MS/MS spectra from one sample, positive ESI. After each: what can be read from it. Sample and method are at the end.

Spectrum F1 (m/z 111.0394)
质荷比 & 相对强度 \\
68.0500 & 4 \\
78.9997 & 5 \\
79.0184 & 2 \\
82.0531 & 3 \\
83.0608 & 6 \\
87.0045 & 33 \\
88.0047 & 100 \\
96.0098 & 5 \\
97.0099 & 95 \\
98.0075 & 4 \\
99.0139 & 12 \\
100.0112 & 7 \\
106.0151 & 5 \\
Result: Unknown. Elutes at 7.1 min.

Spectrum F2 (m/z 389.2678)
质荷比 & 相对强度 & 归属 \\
55.0549 & 2 &  \\
60.0814 & 13 &  \\
67.0549 & 3 &  \\
69.0703 & 3 &  \\
81.0704 & 2 &  \\
85.0288 & 100 & C4H5O2+ \\
86.0322 & 24 &  \\
93.0704 & 3 &  \\
95.0857 & 4 &  \\
103.0390 & 2 &  \\
105.0701 & 3 &  \\
107.0859 & 3 &  \\
131.0853 & 3 &  \\
133.1011 & 3 &  \\
144.1016 & 2 &  \\
145.0490 & 3 &  \\
145.1011 & 3 &  \\
147.1171 & 2 &  \\
157.1014 & 3 &  \\
159.1161 & 3 &  \\
225.1636 & 2 &  \\
335.2358 & 4 &  \\
353.2458 & 13 &  \\
371.2569 & 12 &  \\
389.2668 & 8 & C24H37O4+ (precursor) \\
Result: Composition C24H37O4+; not identified further. Confidence 1.00. Elutes at 7.5 min.

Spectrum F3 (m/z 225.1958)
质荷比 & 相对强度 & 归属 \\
55.0550 & 4 & C4H7+ (C9H18N2O lost) \\
57.0706 & 1 &  \\
61.0403 & 11 &  \\
81.0702 & 1 &  \\
83.0860 & 10 & C6H11+ (C7H14N2O lost) \\
95.0857 & 1 &  \\
100.1123 & 30 & C6H14N+ (C7H11NO lost) \\
114.9564 & 1 &  \\
115.9641 & 1 &  \\
116.9719 & 2 &  \\
117.9797 & 1 &  \\
132.9664 & 1 &  \\
143.1177 & 8 & C7H15N2O+ (C6H10 lost) \\
155.9741 & 1 &  \\
156.9749 & 3 &  \\
159.9686 & 1 &  \\
160.9713 & 1 &  \\
161.9694 & 2 &  \\
178.9568 & 2 &  \\
179.9548 & 1 &  \\
179.9917 & 1 &  \\
184.9695 & 1 &  \\
184.9847 & 1 &  \\
201.9728 & 4 &  \\
225.1957 & 100 & C13H25N2O+ (precursor) \\
Result: [M+H]+ of C13H24N2O: Dicyclohexylurea, O=C(NC1CCCCC1)NC1CCCCC1. Likely class: Organic carbonic acids and derivatives. Confidence 0.96. Elutes at 7.8 min.
Ranked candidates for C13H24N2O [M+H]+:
  0.96 Dicyclohexylurea, O=C(NC1CCCCC1)NC1CCCCC1
  0.04 not listed

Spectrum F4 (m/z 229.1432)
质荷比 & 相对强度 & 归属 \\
67.0548 & 5 & C5H7+ (C7H14O4 lost) \\
69.0704 & 7 & C5H9+ (C7H12O4 lost) \\
71.0497 & 2 &  \\
81.0704 & 4 & C6H9+ (C6H12O4 lost) \\
93.0701 & 3 &  \\
95.0494 & 5 & C6H7O+ (C6H14O3 lost) \\
95.0859 & 7 & C7H11+ (C5H10O4 lost) \\
109.1013 & 100 & C8H13+ (C4H8O4 lost) \\
119.0854 & 7 & C9H11+ (C3H10O4 lost) \\
123.1168 & 14 & C9H15+ (C3H6O4 lost) \\
127.1117 & 48 & C8H15O+ (C4H6O3 lost) \\
133.1008 & 8 & C10H13+ (C2H8O4 lost) \\
137.0961 & 10 & C9H13O+ (C3H8O3 lost) \\
147.1165 & 5 & C11H15+ (CH6O4 lost) \\
151.1119 & 3 &  \\
155.1064 & 5 & C9H15O2+ (C3H6O2 lost) \\
157.1014 & 3 &  \\
161.0960 & 8 & C11H13O+ (CH8O3 lost) \\
163.9404 & 2 &  \\
165.1272 & 2 &  \\
173.1172 & 12 & C9H17O3+ (C3H4O lost) \\
175.1108 & 3 &  \\
179.1064 & 20 & C11H15O2+ (CH6O2 lost) \\
193.1224 & 5 & C12H17O2+ (2 H2O lost) \\
197.1168 & 20 & C11H17O3+ (CH4O lost) \\
211.1325 & 4 & C12H19O3+ (H2O lost) \\
229.1432 & 5 & C12H21O4+ (precursor) \\
Result: Likely formula C12H20O4 ([M+H]+, ion C12H21O4+). Confidence 0.99. Elutes at 6.6 min.

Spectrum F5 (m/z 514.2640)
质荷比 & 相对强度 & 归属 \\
85.0288 & 3 &  \\
95.0857 & 2 &  \\
109.1013 & 2 &  \\
137.0959 & 4 &  \\
141.0184 & 5 & C6H5O4+ \\
165.0907 & 100 & C10H13O2+ \\
303.1951 & 3 &  \\
321.2053 & 35 &  \\
514.2623 & 25 & C25H40NO10+ (precursor) \\
Result: Likely formula C25H36O10 ([M+NH4]+, ion C25H40NO10+). Likely class: Organooxygen compounds. Confidence 0.97. Elutes at 6.5 min.
Ranked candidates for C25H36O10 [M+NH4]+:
  0.16 alpha-CMBHC glucuronide, Cc1c(C)c2c(c(C)c1OC1OC(C(=O)O)C(O)C(O)C1O)CCC(C)(CCCC(C)C(=O)O)O2
  0.84 not listed

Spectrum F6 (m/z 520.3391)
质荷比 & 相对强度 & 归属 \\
56.0501 & 1 &  \\
60.0815 & 15 & C3H10N+ \\
67.0548 & 3 &  \\
71.0736 & 5 &  \\
81.0703 & 3 &  \\
86.0969 & 38 & C5H12N+ \\
95.0860 & 2 &  \\
98.9844 & 2 &  \\
104.1072 & 61 & C5H14NO+ \\
124.9997 & 20 & C2H6O4P+ \\
146.9814 & 2 &  \\
184.0730 & 72 & C5H15NO4P+ \\
502.3264 & 2 &  \\
520.3381 & 100 & C26H51NO7P+ (precursor) \\
Result: Composition C26H51NO7P+; not identified further. Likely class: Glycerophospholipids. Confidence 1.00. Elutes at 10.5 min.

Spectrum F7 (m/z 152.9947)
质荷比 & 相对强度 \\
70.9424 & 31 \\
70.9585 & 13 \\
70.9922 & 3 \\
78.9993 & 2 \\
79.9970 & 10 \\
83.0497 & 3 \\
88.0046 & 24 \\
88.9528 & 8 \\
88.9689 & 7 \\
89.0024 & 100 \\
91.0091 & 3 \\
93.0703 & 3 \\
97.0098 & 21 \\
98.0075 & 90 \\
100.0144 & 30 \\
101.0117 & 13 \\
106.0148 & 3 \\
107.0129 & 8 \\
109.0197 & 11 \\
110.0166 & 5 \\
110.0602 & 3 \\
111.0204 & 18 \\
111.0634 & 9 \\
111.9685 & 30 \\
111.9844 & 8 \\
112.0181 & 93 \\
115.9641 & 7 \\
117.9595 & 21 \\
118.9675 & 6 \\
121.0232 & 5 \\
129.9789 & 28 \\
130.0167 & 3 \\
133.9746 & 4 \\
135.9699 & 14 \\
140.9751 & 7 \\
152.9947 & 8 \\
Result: Unknown. Elutes at 9.0 min.

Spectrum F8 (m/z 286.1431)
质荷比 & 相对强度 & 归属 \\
69.0705 & 7 & C5H9+ \\
84.0810 & 4 & C5H10N+ \\
86.0969 & 4 & C5H12N+ \\
112.0756 & 7 & C6H10NO+ (C11H10O2 lost) \\
115.0543 & 12 & C9H7+ (C8H13NO3 lost) \\
135.0437 & 26 & C8H7O2+ (C9H13NO lost) \\
143.0488 & 13 & C10H7O+ (C7H13NO2 lost) \\
151.0989 & 2 &  \\
171.0435 & 10 & C11H7O2+ (C6H13NO lost) \\
173.0590 & 5 &  \\
201.0541 & 86 & C12H9O3+ (C5H11N lost) \\
286.1430 & 100 & C17H20NO3+ (precursor) \\
Result: Composition C17H20NO3+; not identified further. Confidence 1.00. Elutes at 8.7 min.

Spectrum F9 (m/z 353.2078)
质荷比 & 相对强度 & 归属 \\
57.0705 & 6 & C4H9+ \\
180.0804 & 12 & C13H10N+ (C6H15N5O lost) \\
190.0647 & 15 & C14H8N+ (C5H17N5O lost) \\
191.0722 & 8 &  \\
206.0830 & 10 &  \\
207.0912 & 100 & C14H11N2+ (C5H14N4O lost) \\
235.0974 & 31 & C14H11N4+ (C5H14N2O lost) \\
253.8150 & 7 &  \\
311.6922 & 6 &  \\
336.1812 & 81 &  \\
Result: Composition C19H25N6O+; not identified further. Another ion of the same compound would help confirm this. Confidence 0.95. Elutes at 6.8 min.

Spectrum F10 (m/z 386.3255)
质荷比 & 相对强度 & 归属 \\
57.0705 & 3 &  \\
60.0815 & 11 & C3H10N+ \\
81.0703 & 2 &  \\
85.0289 & 100 & C4H5O2+ \\
86.0967 & 4 &  \\
144.1015 & 2 &  \\
184.0729 & 4 &  \\
256.0017 & 3 &  \\
327.2516 & 2 &  \\
356.2285 & 4 &  \\
356.7315 & 2 &  \\
365.2349 & 4 &  \\
386.3251 & 78 & C22H44NO4+ (precursor) \\
Result: Fragments are those of a acylcarnitine. Mass fits CAR 15:0, C22H43NO4, as [M+H]+. The spectrum gives chain length, not branching or attachment site. Elutes at 9.4 min.

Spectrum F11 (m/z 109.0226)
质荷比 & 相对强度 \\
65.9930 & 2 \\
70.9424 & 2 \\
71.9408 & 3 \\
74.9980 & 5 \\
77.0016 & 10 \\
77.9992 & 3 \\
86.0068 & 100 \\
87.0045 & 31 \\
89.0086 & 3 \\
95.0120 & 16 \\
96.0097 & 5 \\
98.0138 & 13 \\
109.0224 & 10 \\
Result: Not annotated. Elutes at 11.0 min.

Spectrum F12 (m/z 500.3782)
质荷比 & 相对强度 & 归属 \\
57.0706 & 18 & C4H9+ \\
71.0861 & 22 & C5H11+ \\
73.0652 & 3 & C4H9O+ \\
86.0970 & 2 &  \\
87.0444 & 2 & C4H7O2+ \\
89.0601 & 45 & C4H9O2+ \\
114.0663 & 20 &  \\
117.0911 & 3 & C6H13O2+ \\
130.0858 & 2 &  \\
131.8568 & 2 &  \\
133.0857 & 11 & C6H13O3+ \\
215.0154 & 2 &  \\
217.8378 & 2 &  \\
239.0695 & 2 &  \\
275.7885 & 2 &  \\
444.1417 & 2 &  \\
483.3517 & 16 &  \\
500.3777 & 100 & C24H54NO9+ (precursor) \\
Result: Likely formula C24H50O9 ([M+NH4]+, ion C24H54NO9+). Likely class: Organooxygen compounds. Confidence 0.92. Elutes at 9.0 min.
Ranked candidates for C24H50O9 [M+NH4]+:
  0.30 CCCCCCCCOCCOCCOCCOCCOCCOCCOCCOCCO
  0.03 CCCCC(CC)COCCOCCOCCOCCOCCOCCOCCOCCO
  0.67 not listed

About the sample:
Organism: Homo sapiens
Study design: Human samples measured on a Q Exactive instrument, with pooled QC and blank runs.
This injection: method: Q Exactive
Dataset: data grenoble-08-06-2020-blabla
MassIVE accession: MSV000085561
